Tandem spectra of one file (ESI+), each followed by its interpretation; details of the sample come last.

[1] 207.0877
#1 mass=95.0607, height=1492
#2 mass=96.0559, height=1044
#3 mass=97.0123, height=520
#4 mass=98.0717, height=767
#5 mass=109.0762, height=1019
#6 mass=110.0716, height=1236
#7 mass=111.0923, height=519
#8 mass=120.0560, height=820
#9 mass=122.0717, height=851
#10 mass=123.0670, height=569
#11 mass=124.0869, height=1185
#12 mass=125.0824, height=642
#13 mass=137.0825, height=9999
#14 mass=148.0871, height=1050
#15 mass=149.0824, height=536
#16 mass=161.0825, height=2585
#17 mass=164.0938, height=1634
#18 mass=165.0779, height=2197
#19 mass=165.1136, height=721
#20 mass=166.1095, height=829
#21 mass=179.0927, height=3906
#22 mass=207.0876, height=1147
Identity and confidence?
Ion formula C9H11N4O2+; adduct and structure open. Observed at 278 s.
Peak formulas, by exact mass: 95.0607 = C5H7N2+; 96.0559 = C4H6N3+; 98.0717 = C4H8N3+; 109.0762 = C6H9N2+ loss of C3H2N2O2; 110.0716 = C5H8N3+ loss of C4H3NO2; 111.0923 = C6H11N2+ loss of C3N2O2; 120.0560 = C6H6N3+ loss of C3H5NO2; 122.0717 = C6H8N3+ loss of C3H3NO2; 123.0670 = C5H7N4+ loss of C4H4O2; 124.0869 = C6H10N3+ loss of C3HNO2; 125.0824 = C5H9N4+ loss of C4H2O2; 137.0825 = C6H9N4+ loss of C3H2O2; 148.0871 = C8H10N3+ loss of CHNO2; 149.0824 = C7H9N4+ loss of C2H2O2; 161.0825 = C8H9N4+ loss of CH2O2; 165.0779 = C7H9N4O+ loss of C2H2O; 179.0927 = C8H11N4O+ loss of CO; 207.0876 = C9H11N4O2+ (precursor)

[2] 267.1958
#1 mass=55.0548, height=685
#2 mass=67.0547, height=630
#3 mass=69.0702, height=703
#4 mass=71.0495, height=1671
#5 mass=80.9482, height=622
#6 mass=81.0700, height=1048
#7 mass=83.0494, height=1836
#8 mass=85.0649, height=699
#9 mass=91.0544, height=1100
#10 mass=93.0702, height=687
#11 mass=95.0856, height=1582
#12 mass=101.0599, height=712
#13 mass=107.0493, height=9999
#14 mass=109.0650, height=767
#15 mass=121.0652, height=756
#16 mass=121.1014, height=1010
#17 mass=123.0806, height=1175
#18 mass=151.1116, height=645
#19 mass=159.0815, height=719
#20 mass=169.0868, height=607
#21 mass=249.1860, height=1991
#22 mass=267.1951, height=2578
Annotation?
Ion formula C16H27O3+; adduct and structure open. Observed at 143 s.
Peak formulas, by exact mass: 55.0548 = C4H7+; 67.0547 = C5H7+; 69.0702 = C5H9+; 71.0495 = C4H7O+; 81.0700 = C6H9+; 83.0494 = C5H7O+; 85.0649 = C5H9O+; 91.0544 = C7H7+; 93.0702 = C7H9+; 95.0856 = C7H11+; 101.0599 = C5H9O2+; 107.0493 = C7H7O+; 109.0650 = C7H9O+; 121.0652 = C8H9O+; 121.1014 = C9H13+; 123.0806 = C8H11O+; 151.1116 = C10H15O+; 169.0868 = C9H13O3+ loss of C7H14; 249.1860 = C16H25O2+ loss of H2O; 267.1951 = C16H27O3+ (precursor)

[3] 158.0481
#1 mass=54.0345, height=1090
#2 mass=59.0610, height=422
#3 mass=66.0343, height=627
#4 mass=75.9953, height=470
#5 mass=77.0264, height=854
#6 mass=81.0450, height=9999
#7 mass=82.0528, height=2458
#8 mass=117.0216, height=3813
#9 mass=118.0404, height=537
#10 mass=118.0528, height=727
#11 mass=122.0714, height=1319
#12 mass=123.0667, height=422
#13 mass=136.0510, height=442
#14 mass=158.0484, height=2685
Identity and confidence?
Ion formula C6H9ClN3+; adduct and structure open. Class: Diazines. Observed at 279 s.
Peak formulas, by exact mass: 54.0345 = C3H4N+; 59.0610 = C2H7N2+ loss of C4H2ClN; 66.0343 = C4H4N+ loss of C2H5ClN2; 75.9953 = C2H3ClN+ loss of C4H6N2; 81.0450 = C4H5N2+ loss of C2H4ClN; 117.0216 = C4H6ClN2+ loss of C2H3N; 122.0714 = C6H8N3+ loss of HCl; 158.0484 = C6H9ClN3+ (precursor)

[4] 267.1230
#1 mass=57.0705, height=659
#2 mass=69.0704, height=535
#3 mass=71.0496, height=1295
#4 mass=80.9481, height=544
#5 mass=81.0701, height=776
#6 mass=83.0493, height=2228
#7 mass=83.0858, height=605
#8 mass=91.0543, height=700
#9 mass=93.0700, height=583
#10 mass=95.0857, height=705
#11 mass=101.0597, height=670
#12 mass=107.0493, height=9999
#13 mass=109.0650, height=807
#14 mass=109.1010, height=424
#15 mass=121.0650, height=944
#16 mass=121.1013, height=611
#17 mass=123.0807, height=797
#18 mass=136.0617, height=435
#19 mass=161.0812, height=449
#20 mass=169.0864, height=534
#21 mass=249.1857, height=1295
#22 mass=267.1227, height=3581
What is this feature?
Ion formula C14H19O5+; adduct and structure open. Observed at 142 s.
Peak formulas, by exact mass: 57.0705 = C4H9+; 69.0704 = C5H9+; 71.0496 = C4H7O+; 81.0701 = C6H9+; 83.0493 = C5H7O+; 83.0858 = C6H11+; 91.0543 = C7H7+; 93.0700 = C7H9+; 95.0857 = C7H11+; 101.0597 = C5H9O2+; 107.0493 = C7H7O+; 109.0650 = C7H9O+; 109.1010 = C8H13+; 121.0650 = C8H9O+; 121.1013 = C9H13+; 123.0807 = C8H11O+; 161.0812 = C7H13O4+; 169.0864 = C9H13O3+ loss of C5H6O2; 267.1227 = C14H19O5+ (precursor)

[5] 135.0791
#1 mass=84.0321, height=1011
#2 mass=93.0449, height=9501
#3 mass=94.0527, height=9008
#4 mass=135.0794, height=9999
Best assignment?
Not annotated. Observed at 291 s.

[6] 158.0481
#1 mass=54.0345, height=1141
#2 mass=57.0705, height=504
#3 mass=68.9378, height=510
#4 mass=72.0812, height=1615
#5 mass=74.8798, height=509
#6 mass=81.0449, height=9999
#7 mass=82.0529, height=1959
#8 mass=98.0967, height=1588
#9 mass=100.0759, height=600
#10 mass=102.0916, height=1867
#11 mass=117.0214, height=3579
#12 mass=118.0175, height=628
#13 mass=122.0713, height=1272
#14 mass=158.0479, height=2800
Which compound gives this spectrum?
Ion formula C6H9ClN3+; adduct and structure open. Observed at 249 s.
Peak formulas, by exact mass: 54.0345 = C3H4N+; 57.0705 = C4H9+; 81.0449 = C4H5N2+ loss of C2H4ClN; 117.0214 = C4H6ClN2+ loss of C2H3N; 118.0175 = C3H5ClN3+ loss of C3H4; 122.0713 = C6H8N3+ loss of HCl; 158.0479 = C6H9ClN3+ (precursor)

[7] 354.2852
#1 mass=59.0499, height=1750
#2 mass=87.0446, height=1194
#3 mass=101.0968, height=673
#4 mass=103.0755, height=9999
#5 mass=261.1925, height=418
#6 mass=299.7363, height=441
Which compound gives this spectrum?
C17H40NO6+; most likely C17H36O6 as [M+NH4]+. No structure assigned. Class: Organooxygen compounds. Observed at 227 s.
Peak formulas, by exact mass: 59.0499 = C3H7O+; 87.0446 = C4H7O2+; 101.0968 = C6H13O+; 103.0755 = C5H11O2+
Chance of each structure for C17H36O6 [M+NH4]+: CCCCOCCOCCOCOCCOCCOCCCC: 42%; not listed: 58%

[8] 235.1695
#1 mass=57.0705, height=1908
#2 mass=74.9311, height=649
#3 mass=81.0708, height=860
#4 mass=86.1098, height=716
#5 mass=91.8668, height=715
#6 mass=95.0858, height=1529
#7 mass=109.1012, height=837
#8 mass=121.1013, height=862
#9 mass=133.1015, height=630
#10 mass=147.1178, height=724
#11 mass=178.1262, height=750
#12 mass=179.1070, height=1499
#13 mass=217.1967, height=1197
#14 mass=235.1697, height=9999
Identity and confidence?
C15H23O2+; most likely C15H22O2 as [M+H]+. No structure assigned. Observed at 153 s.
Peak formulas, by exact mass: 57.0705 = C4H9+; 81.0708 = C6H9+; 95.0858 = C7H11+; 109.1012 = C8H13+; 121.1013 = C9H13+; 133.1015 = C10H13+; 147.1178 = C11H15+ loss of C4H8O2; 179.1070 = C11H15O2+ loss of C4H8; 235.1697 = C15H23O2+ (precursor)
Chance of each structure for C15H22O2 [M+H]+: 3,5-Ditert-butyl-4-hydroxybenzaldehyde, CC(C)(C)c1cc(C=O)cc(C(C)(C)C)c1O: 21%; 3,5-Di-tert-butylsalicylaldehyde, CC(C)(C)c1cc(C=O)c(O)c(C(C)(C)C)c1: 13%; 3,5-Di-tert-butylbenzoic acid, CC(C)(C)c1cc(C(=O)O)cc(C(C)(C)C)c1: 4%; not listed: 62%

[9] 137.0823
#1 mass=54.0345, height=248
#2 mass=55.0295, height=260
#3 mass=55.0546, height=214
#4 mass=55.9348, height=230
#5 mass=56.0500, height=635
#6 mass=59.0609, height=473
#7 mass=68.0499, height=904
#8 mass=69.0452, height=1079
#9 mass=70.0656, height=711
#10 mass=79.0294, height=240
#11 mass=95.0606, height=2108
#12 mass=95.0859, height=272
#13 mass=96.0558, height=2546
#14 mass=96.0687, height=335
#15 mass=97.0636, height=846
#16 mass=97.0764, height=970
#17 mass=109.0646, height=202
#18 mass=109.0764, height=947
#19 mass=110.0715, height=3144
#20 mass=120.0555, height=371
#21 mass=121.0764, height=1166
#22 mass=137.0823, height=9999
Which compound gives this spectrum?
Ion formula C6H9N4+; adduct and structure open. Observed at 246 s.
Peak formulas, by exact mass: 54.0345 = C3H4N+ loss of C3H5N3; 55.0295 = C2H3N2+ loss of C4H6N2; 55.0546 = C4H7+ loss of C2H2N4; 56.0500 = C3H6N+ loss of C3H3N3; 59.0609 = C2H7N2+ loss of C4H2N2; 68.0499 = C4H6N+ loss of C2H3N3; 69.0452 = C3H5N2+ loss of C3H4N2; 70.0656 = C4H8N+ loss of C2HN3; 79.0294 = C4H3N2+ loss of C2H6N2; 95.0606 = C5H7N2+ loss of CH2N2; 96.0558 = C4H6N3+ loss of C2H3N; 97.0764 = C5H9N2+ loss of CN2; 110.0715 = C5H8N3+ loss of HCN; 120.0555 = C6H6N3+ loss of NH3; 137.0823 = C6H9N4+ (precursor)

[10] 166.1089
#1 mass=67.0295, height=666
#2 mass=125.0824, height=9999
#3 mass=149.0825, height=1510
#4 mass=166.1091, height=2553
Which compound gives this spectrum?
Ion formula C7H12N5+; adduct and structure open. Observed at 282 s.
Peak formulas, by exact mass: 67.0295 = C3H3N2+ loss of C4H9N3; 125.0824 = C5H9N4+ loss of C2H3N; 149.0825 = C7H9N4+ loss of NH3; 166.1091 = C7H12N5+ (precursor)

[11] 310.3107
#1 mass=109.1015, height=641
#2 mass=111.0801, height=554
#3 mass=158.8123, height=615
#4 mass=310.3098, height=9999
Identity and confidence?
Ion formula C20H40NO+; adduct and structure open. Observed at 230 s.
Peak formulas, by exact mass: 109.1015 = C8H13+; 111.0801 = C7H11O+; 310.3098 = C20H40NO+ (precursor)

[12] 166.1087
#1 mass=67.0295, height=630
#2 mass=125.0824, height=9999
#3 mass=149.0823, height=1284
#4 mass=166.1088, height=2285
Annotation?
Ion formula C7H12N5+; adduct and structure open. Observed at 252 s.
Peak formulas, by exact mass: 67.0295 = C3H3N2+ loss of C4H9N3; 125.0824 = C5H9N4+ loss of C2H3N; 149.0823 = C7H9N4+ loss of NH3; 166.1088 = C7H12N5+ (precursor)

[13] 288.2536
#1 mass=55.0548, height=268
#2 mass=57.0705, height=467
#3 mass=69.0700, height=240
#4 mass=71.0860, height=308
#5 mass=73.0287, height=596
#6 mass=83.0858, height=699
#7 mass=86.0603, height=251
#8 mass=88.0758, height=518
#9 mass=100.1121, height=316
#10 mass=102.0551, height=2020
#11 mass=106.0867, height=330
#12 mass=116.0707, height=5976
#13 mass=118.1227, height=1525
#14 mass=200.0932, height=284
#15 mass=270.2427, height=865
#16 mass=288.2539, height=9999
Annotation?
C16H34NO3+; most likely C16H33NO3 as [M+H]+. No structure assigned. Observed at 142 s.
Peak formulas, by exact mass: 55.0548 = C4H7+; 57.0705 = C4H9+; 69.0700 = C5H9+; 71.0860 = C5H11+; 73.0287 = C3H5O2+; 83.0858 = C6H11+; 86.0603 = C4H8NO+; 88.0758 = C4H10NO+; 100.1121 = C6H14N+; 102.0551 = C4H8NO2+; 106.0867 = C4H12NO2+; 116.0707 = C5H10NO2+; 118.1227 = C6H16NO+; 270.2427 = C16H32NO2+ loss of H2O; 288.2539 = C16H34NO3+ (precursor)

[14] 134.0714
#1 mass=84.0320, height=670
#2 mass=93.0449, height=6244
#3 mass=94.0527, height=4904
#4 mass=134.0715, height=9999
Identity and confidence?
Ion formula C7H8N3+; adduct and structure open. Observed at 261 s.
Peak formulas, by exact mass: 93.0449 = C5H5N2+ loss of C2H3N; 94.0527 = C5H6N2+•; 134.0715 = C7H8N3+ (precursor)

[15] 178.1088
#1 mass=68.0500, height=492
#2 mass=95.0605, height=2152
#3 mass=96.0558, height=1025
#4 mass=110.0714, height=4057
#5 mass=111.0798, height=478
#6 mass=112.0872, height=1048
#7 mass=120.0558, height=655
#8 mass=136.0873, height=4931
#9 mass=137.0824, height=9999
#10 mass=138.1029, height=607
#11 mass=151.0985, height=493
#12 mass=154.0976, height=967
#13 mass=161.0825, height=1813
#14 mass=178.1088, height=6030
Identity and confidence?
Ion formula C8H12N5+; adduct and structure open. Observed at 246 s.
Peak formulas, by exact mass: 68.0500 = C4H6N+; 95.0605 = C5H7N2+ loss of C3H5N3; 96.0558 = C4H6N3+ loss of C4H6N2; 110.0714 = C5H8N3+ loss of C3H4N2; 112.0872 = C5H10N3+ loss of C3H2N2; 120.0558 = C6H6N3+ loss of C2H6N2; 136.0873 = C7H10N3+ loss of CH2N2; 137.0824 = C6H9N4+ loss of C2H3N; 138.1029 = C7H12N3+ loss of CN2; 151.0985 = C7H11N4+ loss of HCN; 161.0825 = C8H9N4+ loss of NH3; 178.1088 = C8H12N5+ (precursor)

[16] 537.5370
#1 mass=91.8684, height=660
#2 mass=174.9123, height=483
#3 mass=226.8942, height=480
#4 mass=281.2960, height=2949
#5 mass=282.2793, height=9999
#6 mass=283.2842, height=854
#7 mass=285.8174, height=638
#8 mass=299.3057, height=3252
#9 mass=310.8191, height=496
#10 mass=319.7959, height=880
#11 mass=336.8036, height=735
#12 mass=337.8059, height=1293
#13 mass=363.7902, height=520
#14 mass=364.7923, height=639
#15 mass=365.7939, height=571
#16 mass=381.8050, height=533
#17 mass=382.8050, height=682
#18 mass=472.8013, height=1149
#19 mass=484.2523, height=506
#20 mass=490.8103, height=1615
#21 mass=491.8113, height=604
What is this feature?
C34H69N2O2+; most likely C34H68N2O2 as [M+H]+. No structure assigned. Observed at 228 s.
Peak formulas, by exact mass: 281.2960 = C18H37N2+; 282.2793 = C18H36NO+; 299.3057 = C18H39N2O+
Chance of each structure for C34H68N2O2 [M+H]+: N-[2-(hexadecanoylamino)ethyl]hexadecanamide, CCCCCCCCCCCCCCCC(=O)NCCNC(=O)CCCCCCCCCCCCCCC: 46%; 2-hexyl-N-[2-(2-hexyldecanoylamino)ethyl]decanamide, CCCCCCCCC(CCCCCC)C(=O)NCCNC(=O)C(CCCCCC)CCCCCCCC: 9%; not listed: 45%

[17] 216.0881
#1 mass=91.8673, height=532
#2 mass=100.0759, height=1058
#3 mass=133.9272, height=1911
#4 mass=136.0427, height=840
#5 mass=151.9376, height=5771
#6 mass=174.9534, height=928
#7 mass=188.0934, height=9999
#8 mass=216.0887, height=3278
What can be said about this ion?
No annotation. Observed at 206 s.

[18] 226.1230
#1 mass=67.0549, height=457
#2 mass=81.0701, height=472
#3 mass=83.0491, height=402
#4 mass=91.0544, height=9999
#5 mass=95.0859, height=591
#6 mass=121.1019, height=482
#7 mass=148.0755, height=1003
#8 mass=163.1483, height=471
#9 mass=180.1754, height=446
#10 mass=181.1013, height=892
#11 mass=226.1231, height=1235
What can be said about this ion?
C15H16NO+; most likely C15H15NO as [M+H]+. No structure assigned. Observed at 144 s.
Peak formulas, by exact mass: 67.0549 = C5H7+; 81.0701 = C6H9+; 83.0491 = C5H7O+; 91.0544 = C7H7+; 95.0859 = C7H11+; 121.1019 = C9H13+; 148.0755 = C9H10NO+ loss of C6H6; 181.1013 = C14H13+ loss of CH3NO; 226.1231 = C15H16NO+ (precursor)
Chance of each structure for C15H15NO [M+H]+: N,N-dibenzylformamide, O=CN(Cc1ccccc1)Cc1ccccc1: 18%; N-Benzyl-2-phenylacetamide, O=C(Cc1ccccc1)NCc1ccccc1: 12%; not listed: 70%

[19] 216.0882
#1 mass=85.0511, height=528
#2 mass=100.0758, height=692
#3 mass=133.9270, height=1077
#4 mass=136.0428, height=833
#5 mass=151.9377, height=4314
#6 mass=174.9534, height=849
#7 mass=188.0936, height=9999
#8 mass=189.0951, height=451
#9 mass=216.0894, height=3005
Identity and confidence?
Unknown. Observed at 175 s.

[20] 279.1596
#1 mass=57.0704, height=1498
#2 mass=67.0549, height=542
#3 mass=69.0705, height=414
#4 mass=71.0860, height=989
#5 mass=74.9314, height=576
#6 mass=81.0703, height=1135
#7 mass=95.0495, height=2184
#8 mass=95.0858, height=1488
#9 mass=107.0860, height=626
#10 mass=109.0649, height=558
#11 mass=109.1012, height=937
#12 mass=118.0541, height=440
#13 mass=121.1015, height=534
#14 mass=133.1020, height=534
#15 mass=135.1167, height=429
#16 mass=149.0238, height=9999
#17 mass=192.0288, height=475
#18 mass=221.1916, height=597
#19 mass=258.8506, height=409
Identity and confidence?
C16H23O4+; most likely C16H22O4 as [M+H]+. No structure assigned. Class: Benzene and substituted derivatives. Observed at 157 s.
Peak formulas, by exact mass: 57.0704 = C4H9+; 67.0549 = C5H7+; 69.0705 = C5H9+; 71.0860 = C5H11+; 81.0703 = C6H9+; 95.0495 = C6H7O+; 95.0858 = C7H11+; 107.0860 = C8H11+; 109.0649 = C7H9O+; 109.1012 = C8H13+; 121.1015 = C9H13+; 133.1020 = C10H13+; 135.1167 = C10H15+; 149.0238 = C8H5O3+
Chance of each structure for C16H22O4 [M+H]+: Dibutyl phthalate, CCCCOC(=O)c1ccccc1C(=O)OCCCC: 30%; MEHP, CCCCC(CC)COC(=O)c1ccccc1C(=O)O: 5%; Diisobutyl phthalate, CC(C)COC(=O)c1ccccc1C(=O)OCC(C)C: 5%; not listed: 60%

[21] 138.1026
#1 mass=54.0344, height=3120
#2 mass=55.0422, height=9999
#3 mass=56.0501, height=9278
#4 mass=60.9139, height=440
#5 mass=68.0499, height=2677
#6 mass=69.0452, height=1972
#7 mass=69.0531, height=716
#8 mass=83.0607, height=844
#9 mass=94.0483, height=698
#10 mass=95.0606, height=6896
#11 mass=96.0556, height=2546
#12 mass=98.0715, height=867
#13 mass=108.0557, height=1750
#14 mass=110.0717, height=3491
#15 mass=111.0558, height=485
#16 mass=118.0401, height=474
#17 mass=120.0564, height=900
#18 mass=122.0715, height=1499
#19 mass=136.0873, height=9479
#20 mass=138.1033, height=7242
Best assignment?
Ion formula C7H12N3+; adduct and structure open. Observed at 344 s.
Peak formulas, by exact mass: 54.0344 = C3H4N+ loss of C4H8N2; 56.0501 = C3H6N+ loss of C4H6N2; 68.0499 = C4H6N+ loss of C3H6N2; 69.0452 = C3H5N2+ loss of C4H7N; 83.0607 = C4H7N2+ loss of C3H5N; 95.0606 = C5H7N2+ loss of C2H5N; 96.0556 = C4H6N3+ loss of C3H6; 98.0715 = C4H8N3+ loss of C3H4; 108.0557 = C5H6N3+ loss of C2H6; 110.0717 = C5H8N3+ loss of C2H4; 122.0715 = C6H8N3+ loss of CH4; 138.1033 = C7H12N3+ (precursor)

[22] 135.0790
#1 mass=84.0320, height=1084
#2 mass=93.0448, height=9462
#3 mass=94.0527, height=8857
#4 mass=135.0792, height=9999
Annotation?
Unknown. Observed at 332 s.

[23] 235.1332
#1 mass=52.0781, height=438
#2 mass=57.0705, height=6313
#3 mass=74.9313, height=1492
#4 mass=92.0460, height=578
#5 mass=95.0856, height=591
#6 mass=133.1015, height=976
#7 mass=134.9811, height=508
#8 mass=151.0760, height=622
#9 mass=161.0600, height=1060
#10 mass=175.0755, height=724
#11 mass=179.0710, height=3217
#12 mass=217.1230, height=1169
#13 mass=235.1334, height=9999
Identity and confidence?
Ion formula C14H19O3+; adduct and structure open. Observed at 146 s.
Peak formulas, by exact mass: 57.0705 = C4H9+; 95.0856 = C7H11+; 133.1015 = C10H13+; 151.0760 = C9H11O2+ loss of C5H8O; 161.0600 = C10H9O2+ loss of C4H10O; 175.0755 = C11H11O2+ loss of C3H8O; 179.0710 = C10H11O3+ loss of C4H8; 217.1230 = C14H17O2+ loss of H2O; 235.1334 = C14H19O3+ (precursor)

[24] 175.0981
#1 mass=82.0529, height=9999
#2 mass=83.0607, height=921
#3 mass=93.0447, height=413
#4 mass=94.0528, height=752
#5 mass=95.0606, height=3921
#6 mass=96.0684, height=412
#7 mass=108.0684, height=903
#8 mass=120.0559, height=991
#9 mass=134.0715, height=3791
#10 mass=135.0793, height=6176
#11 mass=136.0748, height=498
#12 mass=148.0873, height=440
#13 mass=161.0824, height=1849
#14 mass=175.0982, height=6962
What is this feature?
Best ion formula, uncertain: C9H11N4+. Observed at 265 s.
Peak formulas, by exact mass: 83.0607 = C4H7N2+ loss of C5H4N2; 93.0447 = C5H5N2+ loss of C4H6N2; 95.0606 = C5H7N2+ loss of C4H4N2; 120.0559 = C6H6N3+ loss of C3H5N; 134.0715 = C7H8N3+ loss of C2H3N; 135.0793 = C7H9N3+•; 148.0873 = C8H10N3+ loss of HCN; 161.0824 = C8H9N4+ loss of CH2; 175.0982 = C9H11N4+ (precursor)

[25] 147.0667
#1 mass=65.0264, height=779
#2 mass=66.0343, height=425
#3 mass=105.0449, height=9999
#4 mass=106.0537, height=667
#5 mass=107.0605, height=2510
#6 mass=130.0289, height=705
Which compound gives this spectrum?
Ion formula C7H7N4+; adduct and structure open. Observed at 312 s.
Peak formulas, by exact mass: 66.0343 = C4H4N+ loss of C3H3N3; 105.0449 = C6H5N2+ loss of CH2N2; 107.0605 = C6H7N2+ loss of CN2

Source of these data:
MS platform: Q Exactive
Run type: blank
Study: Cheese culture extracts 20190516
